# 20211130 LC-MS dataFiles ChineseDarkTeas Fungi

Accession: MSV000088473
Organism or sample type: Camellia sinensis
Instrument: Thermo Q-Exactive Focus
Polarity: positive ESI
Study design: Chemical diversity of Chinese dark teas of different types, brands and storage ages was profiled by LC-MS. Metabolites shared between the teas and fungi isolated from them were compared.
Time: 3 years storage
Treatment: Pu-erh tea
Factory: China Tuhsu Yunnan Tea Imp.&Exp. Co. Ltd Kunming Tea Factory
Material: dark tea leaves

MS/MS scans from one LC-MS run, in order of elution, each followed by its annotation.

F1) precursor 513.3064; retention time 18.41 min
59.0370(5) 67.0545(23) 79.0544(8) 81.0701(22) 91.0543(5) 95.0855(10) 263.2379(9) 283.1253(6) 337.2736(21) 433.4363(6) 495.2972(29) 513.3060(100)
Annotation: Ion formula probably C27H45O9+.
Peak formulas, by exact mass: 67.0545 C5H7+; 79.0544 C6H7+; 81.0701 C6H9+; 91.0543 C7H7+; 95.0855 C7H11+; 263.2379 C18H31O+; 337.2736 C21H37O3+; 495.2972 C27H43O8+; 513.3060 C27H45O9+ (precursor)

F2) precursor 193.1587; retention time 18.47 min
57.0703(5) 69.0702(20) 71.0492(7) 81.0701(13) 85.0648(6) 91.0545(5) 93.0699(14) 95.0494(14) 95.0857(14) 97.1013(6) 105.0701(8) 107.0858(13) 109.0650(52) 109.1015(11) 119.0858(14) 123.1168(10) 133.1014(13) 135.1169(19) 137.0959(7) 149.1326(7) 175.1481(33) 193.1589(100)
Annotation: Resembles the [M+H-2H2O]+ spectrum of 12-Hydroxy lauric acid (O=C(O)CCCCCCCCCCCO, m/z 181.1587); the precursor differs by +C. (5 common, 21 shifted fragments) That gives C13H21O+. The formula is firmer than the structure.
Peak formulas, by exact mass: 57.0703 C4H9+; 69.0702 C5H9+; 71.0492 C4H7O+; 81.0701 C6H9+; 85.0648 C5H9O+; 91.0545 C7H7+; 93.0699 C7H9+; 95.0494 C6H7O+; 95.0857 C7H11+; 97.1013 C7H13+; 105.0701 C8H9+; 107.0858 C8H11+; 109.0650 C7H9O+; 109.1015 C8H13+; 119.0858 C9H11+; 123.1168 C9H15+; 133.1014 C10H13+; 135.1169 C10H15+; 137.0959 C9H13O+; 149.1326 C11H17+; 175.1481 C13H19+; 193.1589 C13H21O+ (precursor)

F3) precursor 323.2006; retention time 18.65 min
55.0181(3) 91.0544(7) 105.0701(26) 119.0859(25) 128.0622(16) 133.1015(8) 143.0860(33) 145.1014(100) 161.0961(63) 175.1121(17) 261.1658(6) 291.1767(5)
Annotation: Composition C22H27O2+; not identified further.
Peak formulas, by exact mass: 91.0544 C7H7+; 105.0701 C8H9+; 119.0859 C9H11+; 128.0622 C10H8+•; 133.1015 C10H13+; 143.0860 C11H11+; 145.1014 C11H13+; 161.0961 C11H13O+; 175.1121 C12H15O+

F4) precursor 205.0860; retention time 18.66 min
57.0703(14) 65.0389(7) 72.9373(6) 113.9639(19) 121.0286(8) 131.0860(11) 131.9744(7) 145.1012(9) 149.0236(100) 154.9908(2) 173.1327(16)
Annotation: Composition C12H13O3+; not identified further. Class: Benzene and substituted derivatives.
Peak formulas, by exact mass: 57.0703 C4H9+; 65.0389 C5H5+; 121.0286 C7H5O2+; 131.0860 C10H11+; 149.0236 C8H5O3+

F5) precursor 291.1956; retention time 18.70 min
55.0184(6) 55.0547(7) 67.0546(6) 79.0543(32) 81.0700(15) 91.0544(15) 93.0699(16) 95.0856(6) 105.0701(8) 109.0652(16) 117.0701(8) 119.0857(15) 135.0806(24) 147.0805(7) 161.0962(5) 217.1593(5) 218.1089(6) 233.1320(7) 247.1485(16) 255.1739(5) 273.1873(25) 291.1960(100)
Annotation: Composition C18H27O3+; not identified further.
Peak formulas, by exact mass: 55.0184 C3H3O+; 55.0547 C4H7+; 67.0546 C5H7+; 79.0543 C6H7+; 81.0700 C6H9+; 91.0544 C7H7+; 93.0699 C7H9+; 95.0856 C7H11+; 105.0701 C8H9+; 109.0652 C7H9O+; 117.0701 C9H9+; 119.0857 C9H11+; 135.0806 C9H11O+; 147.0805 C10H11O+; 161.0962 C11H13O+; 217.1593 C15H21O+; 255.1739 C18H23O+; 291.1960 C18H27O3+ (precursor)

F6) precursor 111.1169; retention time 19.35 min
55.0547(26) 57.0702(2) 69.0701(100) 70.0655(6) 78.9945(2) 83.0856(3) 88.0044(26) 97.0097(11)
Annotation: Composition C8H15+; not identified further.
Peak formulas, by exact mass: 55.0547 C4H7+; 69.0701 C5H9+

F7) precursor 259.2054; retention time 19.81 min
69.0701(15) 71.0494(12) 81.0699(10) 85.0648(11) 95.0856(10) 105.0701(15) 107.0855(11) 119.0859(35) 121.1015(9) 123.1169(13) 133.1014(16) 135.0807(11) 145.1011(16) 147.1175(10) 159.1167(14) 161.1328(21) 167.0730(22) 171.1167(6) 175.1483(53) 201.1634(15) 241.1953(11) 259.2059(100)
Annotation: Composition C18H27O+; not identified further.
Peak formulas, by exact mass: 69.0701 C5H9+; 71.0494 C4H7O+; 81.0699 C6H9+; 85.0648 C5H9O+; 95.0856 C7H11+; 105.0701 C8H9+; 107.0855 C8H11+; 119.0859 C9H11+; 121.1015 C9H13+; 123.1169 C9H15+; 133.1014 C10H13+; 135.0807 C9H11O+; 145.1011 C11H13+; 147.1175 C11H15+; 159.1167 C12H15+; 161.1328 C12H17+; 171.1167 C13H15+; 175.1483 C13H19+; 201.1634 C15H21+; 241.1953 C18H25+; 259.2059 C18H27O+ (precursor)

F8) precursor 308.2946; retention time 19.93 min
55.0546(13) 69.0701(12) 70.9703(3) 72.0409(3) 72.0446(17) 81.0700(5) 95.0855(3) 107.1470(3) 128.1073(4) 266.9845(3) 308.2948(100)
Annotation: Ion formula probably C20H38NO+.
Peak formulas, by exact mass: 55.0546 C4H7+; 69.0701 C5H9+; 72.0446 C3H6NO+; 81.0700 C6H9+; 95.0855 C7H11+; 128.1073 C7H14NO+; 308.2948 C20H38NO+ (precursor)
